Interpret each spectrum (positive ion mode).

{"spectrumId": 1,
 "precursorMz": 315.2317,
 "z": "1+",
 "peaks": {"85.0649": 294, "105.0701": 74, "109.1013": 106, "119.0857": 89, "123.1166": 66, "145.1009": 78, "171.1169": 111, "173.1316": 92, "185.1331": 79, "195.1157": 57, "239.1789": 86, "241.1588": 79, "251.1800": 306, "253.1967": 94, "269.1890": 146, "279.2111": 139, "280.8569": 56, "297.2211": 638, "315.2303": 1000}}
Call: Composition C21H31O2+; not identified further. Likely class: Steroids and steroid derivatives. Confidence 1.00. Retention 3.3 min.
Ranked candidates: 7-Dehydropregnenolone, CC(=O)C1CCC2C3=CC=C4CC(O)CCC4(C)C3CCC12C as [M+H]+ (0.23) | Alfaxalone, CC(=O)C1CCC2C3CCC4CC(O)CCC4(C)C3C(=O)CC12C as [M+H-H2O]+ (0.14) | 7alpha-hydroxypregnenolone, CC(=O)C1CCC2C3C(O)C=C4CC(O)CCC4(C)C3CCC12C as [M+H-H2O]+ (0.03) | other (0.60)
Peaks: 315.2303 precursor | 297.2211 C21H29O+ loss of H2O | 279.2111 C21H27+ loss of 2 H2O | 269.1890 C19H25O+ loss of C2H6O | 251.1800 C19H23+ loss of C2H8O2 | 241.1588 C17H21O+ loss of C4H10O | 239.1789 C18H23+ loss of C3H8O2 | 185.1331 C14H17+ loss of C7H14O2 | 173.1316 C13H17+ loss of C8H14O2 | 171.1169 C13H15+ loss of C8H16O2 | 145.1009 C11H13+ loss of C10H18O2 | 123.1166 C9H15+ loss of C12H16O2 | 119.0857 C9H11+ loss of C12H20O2 | 109.1013 C8H13+ | 105.0701 C8H9+ | 85.0649 C5H9O+

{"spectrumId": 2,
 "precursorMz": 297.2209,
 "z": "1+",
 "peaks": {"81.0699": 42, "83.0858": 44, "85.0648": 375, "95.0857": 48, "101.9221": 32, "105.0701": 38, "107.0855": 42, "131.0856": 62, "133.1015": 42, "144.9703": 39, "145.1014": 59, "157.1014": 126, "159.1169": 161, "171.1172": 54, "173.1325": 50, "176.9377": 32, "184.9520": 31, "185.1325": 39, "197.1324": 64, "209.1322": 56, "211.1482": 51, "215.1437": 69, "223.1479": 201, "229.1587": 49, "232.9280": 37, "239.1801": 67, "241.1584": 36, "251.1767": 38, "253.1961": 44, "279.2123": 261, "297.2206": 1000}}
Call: Composition C21H29O+; not identified further. Confidence 0.96. Retention 3.3 min.
Peaks: 297.2206 precursor | 253.1961 C19H25+ loss of C2H4O | 241.1584 C17H21O+ loss of C4H8 | 239.1801 C18H23+ loss of C3H6O | 229.1587 C16H21O+ loss of C5H8 | 223.1479 C17H19+ loss of C4H10O | 215.1437 C15H19O+ loss of C6H10 | 211.1482 C16H19+ loss of C5H10O | 209.1322 C16H17+ loss of C5H12O | 197.1324 C15H17+ loss of C6H12O | 185.1325 C14H17+ loss of C7H12O | 173.1325 C13H17+ loss of C8H12O | 171.1172 C13H15+ loss of C8H14O | 159.1169 C12H15+ loss of C9H14O | 157.1014 C12H13+ loss of C9H16O | 145.1014 C11H13+ loss of C10H16O | 133.1015 C10H13+ loss of C11H16O | 131.0856 C10H11+ loss of C11H18O | 107.0855 C8H11+ loss of C13H18O | 105.0701 C8H9+ loss of C13H20O | 95.0857 C7H11+ | 85.0648 C5H9O+ | 83.0858 C6H11+ | 81.0699 C6H9+

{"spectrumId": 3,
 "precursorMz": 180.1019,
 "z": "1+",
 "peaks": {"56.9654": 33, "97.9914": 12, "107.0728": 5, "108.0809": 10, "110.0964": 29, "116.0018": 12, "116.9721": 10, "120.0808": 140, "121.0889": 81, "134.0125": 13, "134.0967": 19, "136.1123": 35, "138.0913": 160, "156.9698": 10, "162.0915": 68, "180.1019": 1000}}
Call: Composition C10H14NO2+; not identified further. Confidence 0.99. Retention 3.3 min.
Peaks: 180.1019 precursor | 162.0915 C10H12NO+ loss of H2O | 138.0913 C8H12NO+ loss of C2H2O | 136.1123 C9H14N+ loss of CO2 | 134.0967 C9H12N+ loss of CH2O2 | 121.0889 C8H11N+• | 120.0808 C8H10N+ loss of C2H4O2 | 110.0964 C7H12N+ loss of C3H2O2 | 108.0809 C7H10N+ loss of C3H4O2

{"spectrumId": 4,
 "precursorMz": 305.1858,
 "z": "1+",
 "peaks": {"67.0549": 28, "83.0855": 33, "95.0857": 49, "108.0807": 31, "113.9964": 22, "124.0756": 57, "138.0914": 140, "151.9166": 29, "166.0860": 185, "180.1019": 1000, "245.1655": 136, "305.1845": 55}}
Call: Composition C17H25N2O3+; not identified further. Confidence 0.98. Retention 3.3 min.
Peaks: 305.1845 precursor | 245.1655 C15H21N2O+ loss of C2H4O2 | 180.1019 C10H14NO2+ loss of C7H11NO | 166.0860 C9H12NO2+ loss of C8H13NO | 138.0914 C8H12NO+ loss of C9H13NO2 | 124.0756 C7H10NO+ loss of C10H15NO2 | 95.0857 C7H11+

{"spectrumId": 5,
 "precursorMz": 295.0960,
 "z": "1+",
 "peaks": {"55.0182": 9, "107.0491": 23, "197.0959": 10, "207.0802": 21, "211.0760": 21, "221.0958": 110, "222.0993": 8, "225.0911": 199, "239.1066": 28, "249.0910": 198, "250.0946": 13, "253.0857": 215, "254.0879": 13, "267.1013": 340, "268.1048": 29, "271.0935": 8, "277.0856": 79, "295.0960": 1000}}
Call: Composition C18H15O4+; not identified further. Confidence 1.00. Retention 3.4 min.
Peaks: 295.0960 precursor | 277.0856 C18H13O3+ loss of H2O | 267.1013 C17H15O3+ loss of CO | 253.0857 C16H13O3+ loss of C2H2O | 249.0910 C17H13O2+ loss of CH2O2 | 239.1066 C16H15O2+ loss of C2O2 | 225.0911 C15H13O2+ loss of C3H2O2 | 221.0958 C16H13O+ loss of C2H2O3 | 211.0760 C14H11O2+ loss of C4H4O2 | 207.0802 C15H11O+ loss of C3H4O3 | 107.0491 C7H7O+ loss of C11H8O3

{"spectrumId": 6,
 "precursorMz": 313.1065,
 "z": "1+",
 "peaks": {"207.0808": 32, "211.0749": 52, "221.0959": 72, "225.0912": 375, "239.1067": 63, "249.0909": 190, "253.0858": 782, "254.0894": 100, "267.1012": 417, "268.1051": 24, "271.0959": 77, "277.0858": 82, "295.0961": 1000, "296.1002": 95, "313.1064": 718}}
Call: C18H17O5+; most likely C18H16O5 as [M+H]+. No structure assigned. Confidence 0.90. Retention 3.4 min.
Peaks: 313.1064 precursor | 295.0961 C18H15O4+ loss of H2O | 277.0858 C18H13O3+ loss of 2 H2O | 271.0959 C16H15O4+ loss of C2H2O | 267.1012 C17H15O3+ loss of CH2O2 | 253.0858 C16H13O3+ loss of C2H4O2 | 249.0909 C17H13O2+ loss of CH2O2 + H2O | 239.1067 C16H15O2+ loss of C2H2O3 | 225.0912 C15H13O2+ loss of C3H4O3 | 221.0959 C16H13O+ loss of C2H4O4 | 211.0749 C14H11O2+ loss of C4H6O3

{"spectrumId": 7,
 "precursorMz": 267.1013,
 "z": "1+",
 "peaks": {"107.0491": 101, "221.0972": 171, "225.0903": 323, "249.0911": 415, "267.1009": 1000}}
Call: Composition C17H15O3+; not identified further. Confidence 1.00. Retention 3.4 min.
Peaks: 267.1009 precursor | 249.0911 C17H13O2+ loss of H2O | 225.0903 C15H13O2+ loss of C2H2O | 107.0491 C7H7O+ loss of C10H8O2

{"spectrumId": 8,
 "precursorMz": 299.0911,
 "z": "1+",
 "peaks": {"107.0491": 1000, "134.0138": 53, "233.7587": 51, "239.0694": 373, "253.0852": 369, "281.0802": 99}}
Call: Composition C17H15O5+; not identified further. Confidence 1.00. Retention 3.5 min.
Peaks: 281.0802 C17H13O4+ loss of H2O | 253.0852 C16H13O3+ loss of CH2O2 | 239.0694 C15H11O3+ loss of C2H4O2 | 107.0491 C7H7O+ loss of C10H8O4

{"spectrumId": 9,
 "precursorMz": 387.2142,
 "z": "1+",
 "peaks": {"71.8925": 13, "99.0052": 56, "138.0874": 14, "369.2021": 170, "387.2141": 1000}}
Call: Composition C21H32NaO5+; not identified further. Confidence 0.92. Retention 3.5 min.
Peaks: 387.2141 precursor | 369.2021 C21H30NaO4+ loss of H2O | 99.0052 C2H4NaO3+

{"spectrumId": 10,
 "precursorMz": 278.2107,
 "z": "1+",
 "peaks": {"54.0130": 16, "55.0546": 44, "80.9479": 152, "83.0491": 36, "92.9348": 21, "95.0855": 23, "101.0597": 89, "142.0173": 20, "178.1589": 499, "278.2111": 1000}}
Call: Composition C17H28NO2+; not identified further. Confidence 1.00. Retention 3.5 min.
Peaks: 278.2111 precursor | 178.1589 C12H20N+ loss of C5H8O2 | 101.0597 C5H9O2+ loss of C12H19N | 95.0855 C7H11+ loss of C10H17NO2 | 83.0491 C5H7O+ loss of C12H21NO | 55.0546 C4H7+

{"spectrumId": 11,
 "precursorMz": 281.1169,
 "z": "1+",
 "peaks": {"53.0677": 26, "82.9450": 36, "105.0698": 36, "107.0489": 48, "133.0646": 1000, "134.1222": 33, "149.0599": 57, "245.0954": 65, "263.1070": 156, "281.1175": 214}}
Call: Composition C18H17O3+; not identified further. Likely class: Furanoid lignans. Confidence 0.98. Retention 3.6 min.
Ranked candidates for C18H18O4 [M+H-H2O]+: Enterolactone, O=C1OCC(Cc2cccc(O)c2)C1Cc1cccc(O)c1 (0.30) | other (0.70)
Peaks: 281.1175 precursor | 263.1070 C18H15O2+ loss of H2O | 245.0954 C18H13O+ loss of 2 H2O | 149.0599 C9H9O2+ loss of C9H8O | 133.0646 C9H9O+ loss of C9H8O2 | 107.0489 C7H7O+ loss of C11H10O2

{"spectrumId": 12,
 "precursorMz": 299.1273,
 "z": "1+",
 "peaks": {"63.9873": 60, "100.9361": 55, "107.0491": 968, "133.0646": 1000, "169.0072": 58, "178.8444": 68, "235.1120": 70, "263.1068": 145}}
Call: Enterolactone, O=C1OCC(Cc2cccc(O)c2)C1Cc1cccc(O)c1 or a close isomer (C18H18O4, [M+H]+). Likely class: Furanoid lignans. Confidence 0.90. Retention 3.6 min.
Ranked candidates for C18H18O4 [M+H]+: Enterolactone, O=C1OCC(Cc2cccc(O)c2)C1Cc1cccc(O)c1 (0.44) | other (0.56)
Peaks: 263.1068 C18H15O2+ loss of 2 H2O | 235.1120 C17H15O+ loss of CH2O2 + H2O | 133.0646 C9H9O+ loss of C9H10O3 | 107.0491 C7H7O+ loss of C11H12O3

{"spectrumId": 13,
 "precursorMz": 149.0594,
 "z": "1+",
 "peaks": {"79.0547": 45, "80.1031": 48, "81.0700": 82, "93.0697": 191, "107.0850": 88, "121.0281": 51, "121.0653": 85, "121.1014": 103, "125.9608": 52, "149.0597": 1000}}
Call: Composition C9H9O2+; not identified further. Confidence 1.00. Retention 3.6 min.
Peaks: 149.0597 precursor | 121.0653 C8H9O+ loss of CO | 121.0281 C7H5O2+ loss of C2H4 | 93.0697 C7H9+ loss of C2O2 | 79.0547 C6H7+ loss of C3H2O2

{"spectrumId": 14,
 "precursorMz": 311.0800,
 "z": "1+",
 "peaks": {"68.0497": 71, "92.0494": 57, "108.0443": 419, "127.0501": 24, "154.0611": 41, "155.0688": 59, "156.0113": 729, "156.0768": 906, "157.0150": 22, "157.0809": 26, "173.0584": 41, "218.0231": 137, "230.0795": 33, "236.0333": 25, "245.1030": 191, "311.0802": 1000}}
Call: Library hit: Sulfadimethoxine; C12H14N4O4S; [M+H]+; n1c(OC)cc(NS(=O)(=O)c2ccc(N)cc2)nc1OC. The isomer Sulfadoxine (COc1ncnc(NS(=O)(=O)c2ccc(N)cc2)c1OC) fits about as well. (Benzenoids > Benzene and substituted derivatives). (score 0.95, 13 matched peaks). Retention 3.6 min.
Peaks: 311.0802 precursor | 245.1030 C12H13N4O2+ loss of H2O2S | 218.0231 C6H8N3O4S+ loss of C6H7N | 156.0768 C6H10N3O2+ loss of C6H5NO2S | 156.0113 C6H6NO2S+ loss of C6H9N3O2 | 154.0611 C6H8N3O2+ loss of C6H7NO2S | 127.0501 C5H7N2O2+ loss of C7H8N2O2S | 108.0443 C6H6NO+ | 92.0494 C6H6N+

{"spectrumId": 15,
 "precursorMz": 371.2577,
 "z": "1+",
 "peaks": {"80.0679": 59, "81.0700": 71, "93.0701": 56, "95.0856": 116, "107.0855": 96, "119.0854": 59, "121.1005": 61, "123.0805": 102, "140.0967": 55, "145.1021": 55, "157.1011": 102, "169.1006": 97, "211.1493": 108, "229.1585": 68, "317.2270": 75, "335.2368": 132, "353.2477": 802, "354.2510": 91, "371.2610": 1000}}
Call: Unassigned. Retention 3.6 min.

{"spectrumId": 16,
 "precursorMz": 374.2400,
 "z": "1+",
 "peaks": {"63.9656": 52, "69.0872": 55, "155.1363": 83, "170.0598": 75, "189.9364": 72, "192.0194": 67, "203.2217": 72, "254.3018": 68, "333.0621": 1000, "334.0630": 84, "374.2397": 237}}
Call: No confident match or formula. Retention 3.6 min.

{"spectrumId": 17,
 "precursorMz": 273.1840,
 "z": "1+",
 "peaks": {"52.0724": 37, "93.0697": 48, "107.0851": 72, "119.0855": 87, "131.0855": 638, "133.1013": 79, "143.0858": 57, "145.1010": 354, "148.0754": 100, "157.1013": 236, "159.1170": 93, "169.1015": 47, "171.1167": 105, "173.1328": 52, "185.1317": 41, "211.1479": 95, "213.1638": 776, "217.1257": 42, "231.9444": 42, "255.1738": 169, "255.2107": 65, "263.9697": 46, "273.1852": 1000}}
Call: Composition C18H25O2+; not identified further. Confidence 1.00. Retention 3.7 min.
Peaks: 273.1852 precursor | 255.1738 C18H23O+ loss of H2O | 213.1638 C16H21+ loss of C2H4O2 | 211.1479 C16H19+ loss of C2H6O2 | 185.1317 C14H17+ loss of C4H8O2 | 173.1328 C13H17+ loss of C5H8O2 | 171.1167 C13H15+ loss of C5H10O2 | 169.1015 C13H13+ loss of C5H12O2 | 159.1170 C12H15+ loss of C6H10O2 | 157.1013 C12H13+ loss of C6H12O2 | 145.1010 C11H13+ loss of C7H12O2 | 143.0858 C11H11+ loss of C7H14O2 | 133.1013 C10H13+ loss of C8H12O2 | 131.0855 C10H11+ loss of C8H14O2 | 119.0855 C9H11+ loss of C9H14O2 | 107.0851 C8H11+ loss of C10H14O2 | 93.0697 C7H9+ loss of C11H16O2

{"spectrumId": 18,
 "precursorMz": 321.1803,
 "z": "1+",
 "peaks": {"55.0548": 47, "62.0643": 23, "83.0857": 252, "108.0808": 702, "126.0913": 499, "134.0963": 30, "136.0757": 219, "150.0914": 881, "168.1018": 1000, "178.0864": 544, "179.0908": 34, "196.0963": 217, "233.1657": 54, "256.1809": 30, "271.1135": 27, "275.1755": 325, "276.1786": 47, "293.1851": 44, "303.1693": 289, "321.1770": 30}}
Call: C17H25N2O4+; most likely C17H24N2O4 as [M+H]+. No structure assigned. Confidence 0.92. Retention 3.7 min.
Peaks: 303.1693 C17H23N2O3+ loss of H2O | 293.1851 C16H25N2O3+ loss of CO | 275.1755 C16H23N2O2+ loss of CH2O2 | 233.1657 C14H21N2O+ loss of C3H4O3 | 196.0963 C10H14NO3+ loss of C7H11NO | 178.0864 C10H12NO2+ loss of C7H13NO2 | 168.1018 C9H14NO2+ loss of C8H11NO2 | 150.0914 C9H12NO+ loss of C8H13NO3 | 136.0757 C8H10NO+ loss of C9H15NO3 | 126.0913 C7H12NO+ loss of C10H13NO3 | 108.0808 C7H10N+ | 83.0857 C6H11+ | 55.0548 C4H7+

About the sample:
Source: Rattus norvegicus
MS platform: Q Exactive
Study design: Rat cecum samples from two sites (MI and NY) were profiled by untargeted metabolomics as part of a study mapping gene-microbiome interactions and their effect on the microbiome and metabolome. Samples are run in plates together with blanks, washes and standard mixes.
Setting: site MI
Material: cecum
Extract: 50% MeOH
Method: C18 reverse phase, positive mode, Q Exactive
Study: CMI - SEED - Cecum Metabolomics
Repository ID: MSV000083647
